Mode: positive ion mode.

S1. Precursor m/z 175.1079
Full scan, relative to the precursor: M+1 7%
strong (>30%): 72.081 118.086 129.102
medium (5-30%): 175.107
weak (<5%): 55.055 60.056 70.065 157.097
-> [M+H]+, C7H14N2O3, CC(C)C(N=C(O)CN)C(=O)O, Gly-Val [level 2] Alternative with the same formula: CC(CC(N)=O)NC(C)C(=O)O. (Organic acids and derivatives > Carboxylic acids and derivatives). Eluted at 1.7 min. Collision energy 30.

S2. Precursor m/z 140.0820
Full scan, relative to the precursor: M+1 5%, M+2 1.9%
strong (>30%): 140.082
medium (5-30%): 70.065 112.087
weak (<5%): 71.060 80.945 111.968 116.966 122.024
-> Likely formula C6H9N3O ([M+H]+, ion C6H10N3O+). Confidence 0.97. Eluted at 1.8 min. Collision energy 30.

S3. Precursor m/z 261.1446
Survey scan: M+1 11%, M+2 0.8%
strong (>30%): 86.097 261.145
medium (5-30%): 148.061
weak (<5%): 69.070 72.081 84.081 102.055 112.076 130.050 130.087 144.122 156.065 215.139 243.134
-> [M+H]+, C11H20N2O5, CC(C)CC(N)C(=O)NC(CCC(=O)O)C(=O)O, Leu-Glu [level 2] The spectrum does not separate it from Isoleucylglutamate (CCC(C)C(N)C(=O)NC(CCC(=O)O)C(=O)O). Compound class: Organic acids and derivatives / Carboxylic acids and derivatives. Eluted at 1.8 min. Collision energy 30.

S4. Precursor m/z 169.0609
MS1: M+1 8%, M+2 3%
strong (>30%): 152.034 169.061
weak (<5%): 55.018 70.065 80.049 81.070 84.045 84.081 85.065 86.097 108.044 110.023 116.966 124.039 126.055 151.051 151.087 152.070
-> Composition C7H9N2O3+; not identified further. Confidence 1.00. Eluted at 1.8 min. Collision energy 30.

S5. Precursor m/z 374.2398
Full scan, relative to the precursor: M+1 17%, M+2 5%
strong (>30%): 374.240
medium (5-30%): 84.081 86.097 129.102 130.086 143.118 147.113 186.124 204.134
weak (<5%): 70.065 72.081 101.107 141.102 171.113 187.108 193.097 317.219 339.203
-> Likely formula C16H31N5O5 ([M+H]+, ion C16H32N5O5+). Class: Polypeptides. Confidence 0.99. Eluted at 1.7 min. Collision energy 30.
Candidates for C16H31N5O5 [M+H]+, with the chance of each: CC(C)CC(NC(=O)CN)C(=O)NCC(=O)NC(CCCCN)C(=O)O (in silico) (0.19) | none of these (0.81)

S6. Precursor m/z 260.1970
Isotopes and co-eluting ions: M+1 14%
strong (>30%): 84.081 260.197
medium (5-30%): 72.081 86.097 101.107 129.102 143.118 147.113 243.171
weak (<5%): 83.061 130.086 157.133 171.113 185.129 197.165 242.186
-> C12H25N3O3, seen as [M+H]+. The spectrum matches H-Lys-Leu-OH, CC(C)CC(NC(=O)C(N)CCCCN)C(=O)O (MSI level 2). Alternative with the same formula: Lysyl-Isoleucine (CCC(C)C(NC(=O)C(N)CCCCN)C(=O)O). (Organic acids and derivatives > Carboxylic acids and derivatives). Eluted at 1.8 min. Collision energy 30.

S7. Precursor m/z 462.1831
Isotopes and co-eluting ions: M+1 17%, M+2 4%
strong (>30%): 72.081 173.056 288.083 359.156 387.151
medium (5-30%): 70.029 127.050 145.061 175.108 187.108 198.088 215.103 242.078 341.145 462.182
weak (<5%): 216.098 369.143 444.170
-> Likely formula C17H27N5O10 ([M+H]+, ion C17H28N5O10+). Confidence 0.99. Eluted at 1.8 min. Collision energy 30.

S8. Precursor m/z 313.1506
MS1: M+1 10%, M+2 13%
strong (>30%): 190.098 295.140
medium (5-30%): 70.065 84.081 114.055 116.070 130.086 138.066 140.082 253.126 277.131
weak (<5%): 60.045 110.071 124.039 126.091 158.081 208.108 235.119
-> Likely formula C13H20N4O5 ([M+H]+, ion C13H21N4O5+). Confidence 0.85. Eluted at 1.8 min. Collision energy 30.

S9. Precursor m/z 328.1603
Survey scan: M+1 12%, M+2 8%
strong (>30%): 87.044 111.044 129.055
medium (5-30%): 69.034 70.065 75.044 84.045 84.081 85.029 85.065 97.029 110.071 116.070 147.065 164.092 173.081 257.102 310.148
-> Composition C12H26NO9+; not identified further. Confidence 0.99. Eluted at 1.8 min. Collision energy 30.

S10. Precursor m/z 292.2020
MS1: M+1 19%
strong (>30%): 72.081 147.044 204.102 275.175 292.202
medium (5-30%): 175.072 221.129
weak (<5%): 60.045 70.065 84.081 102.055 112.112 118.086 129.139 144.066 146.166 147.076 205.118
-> Composition C16H26N3O2+; not identified further. May be an in-source fragment. Confidence 1.00. Eluted at 1.8 min. Collision energy 30.

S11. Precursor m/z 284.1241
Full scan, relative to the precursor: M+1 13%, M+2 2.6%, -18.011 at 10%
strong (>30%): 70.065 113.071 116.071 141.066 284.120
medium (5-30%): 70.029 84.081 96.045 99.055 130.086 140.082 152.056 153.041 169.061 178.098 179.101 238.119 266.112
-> Unassigned. Eluted at 1.8 min. Collision energy 30.

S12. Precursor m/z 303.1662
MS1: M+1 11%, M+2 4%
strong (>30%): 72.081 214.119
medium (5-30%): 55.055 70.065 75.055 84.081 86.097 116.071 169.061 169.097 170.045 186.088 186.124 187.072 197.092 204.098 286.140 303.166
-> Likely formula C12H22N4O5 ([M+H]+, ion C12H23N4O5+). Confidence 0.99. Eluted at 1.8 min. Collision energy 30.
Candidates for C12H22N4O5 [M+H]+, with the chance of each: Val-Asn-Ala, CC(NC(=O)C(CC(N)=O)NC(=O)C(N)C(C)C)C(=O)O (0.10) | none of these (0.90)

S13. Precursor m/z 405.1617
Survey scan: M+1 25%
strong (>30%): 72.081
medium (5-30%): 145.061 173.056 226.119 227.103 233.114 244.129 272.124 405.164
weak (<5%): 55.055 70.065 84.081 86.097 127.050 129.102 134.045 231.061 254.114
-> Likely formula C15H24N4O9 ([M+H]+, ion C15H25N4O9+). Confidence 1.00. Eluted at 1.7 min. Collision energy 30.

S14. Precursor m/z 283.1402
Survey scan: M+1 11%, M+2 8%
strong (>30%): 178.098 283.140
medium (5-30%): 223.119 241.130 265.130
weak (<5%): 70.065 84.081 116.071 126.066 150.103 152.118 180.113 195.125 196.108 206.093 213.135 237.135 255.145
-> Likely formula C12H18N4O4 ([M+H]+, ion C12H19N4O4+). Class: Carboxylic acids and derivatives. Confidence 0.89. Eluted at 1.8 min. Collision energy 30.

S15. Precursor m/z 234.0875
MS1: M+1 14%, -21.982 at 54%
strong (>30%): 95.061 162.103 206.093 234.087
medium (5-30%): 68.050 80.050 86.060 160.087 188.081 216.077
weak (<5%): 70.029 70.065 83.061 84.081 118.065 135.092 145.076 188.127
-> Likely formula C11H11N3O3 ([M+H]+, ion C11H12N3O3+). Class: Carboxylic acids and derivatives. Confidence 0.79. Eluted at 1.8 min. Collision energy 30.
Candidates for C11H11N3O3 [M+H]+, with the chance of each: O=Cc1cccn1C(Cc1cnc[nH]1)C(=O)O (in silico) (0.19) | none of these (0.81)

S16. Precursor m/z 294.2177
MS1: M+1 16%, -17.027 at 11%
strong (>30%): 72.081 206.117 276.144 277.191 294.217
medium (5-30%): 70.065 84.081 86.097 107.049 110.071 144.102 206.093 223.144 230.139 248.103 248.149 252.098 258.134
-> Likely formula C16H27N3O2 ([M+H]+, ion C16H28N3O2+). Confidence 0.94. Eluted at 1.7 min. Collision energy 30.
Candidates for C16H27N3O2 [M+H]+, with the chance of each: NCCCCNCCCNC(=O)CCc1ccc(O)cc1 (in silico) (0.09) | NCCCNCCCCNC(=O)CCc1ccc(O)cc1 (in silico) (0.03) | none of these (0.88)

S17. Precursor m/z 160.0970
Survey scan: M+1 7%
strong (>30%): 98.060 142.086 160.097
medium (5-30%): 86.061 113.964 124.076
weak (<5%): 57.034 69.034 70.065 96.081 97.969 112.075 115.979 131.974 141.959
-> Likely formula C7H13NO3 ([M+H]+, ion C7H14NO3+). Class: Pyrrolidines. Confidence 0.99. Eluted at 1.8 min. Collision energy 30.
Candidates for C7H13NO3 [M+H]+, with the chance of each: 1-(2,3-dihydroxypropyl)pyrrolidin-2-one, O=C1CCCN1CC(O)CO (in silico) (0.17) | none of these (0.83)

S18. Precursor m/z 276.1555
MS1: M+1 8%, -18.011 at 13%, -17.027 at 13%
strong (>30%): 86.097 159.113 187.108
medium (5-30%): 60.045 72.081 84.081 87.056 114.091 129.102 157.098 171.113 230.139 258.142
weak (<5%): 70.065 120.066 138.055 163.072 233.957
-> Likely formula C11H21N3O5 ([M+H]+, ion C11H22N3O5+). Confidence 0.98. Eluted at 1.7 min. Collision energy 30.

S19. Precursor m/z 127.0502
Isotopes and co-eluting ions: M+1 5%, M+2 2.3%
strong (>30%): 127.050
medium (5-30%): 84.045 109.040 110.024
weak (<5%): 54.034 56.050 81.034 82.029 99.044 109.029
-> Putatively Thymine (C5H6N2O2, [M+H]+): Cc1cnc(O)nc1O Isomers are not excluded. (Organoheterocyclic compounds / Diazines). Eluted at 1.8 min. Collision energy 30.

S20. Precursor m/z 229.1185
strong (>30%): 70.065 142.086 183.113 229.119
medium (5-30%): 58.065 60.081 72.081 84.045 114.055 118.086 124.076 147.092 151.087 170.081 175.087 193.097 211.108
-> Composition C10H17N2O4+; not identified further. Class: Carboxylic acids and derivatives. Confidence 1.00. Eluted at 1.8 min. Collision energy 30.

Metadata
MS platform: Thermo Q Exactive Orbitrap
Run type: pooled QC
This injection: material: Feces; chromatography: Reversed phase; Thermo Hypersil GOLD aQ (100 x 2.1mm,1.9um)
Study: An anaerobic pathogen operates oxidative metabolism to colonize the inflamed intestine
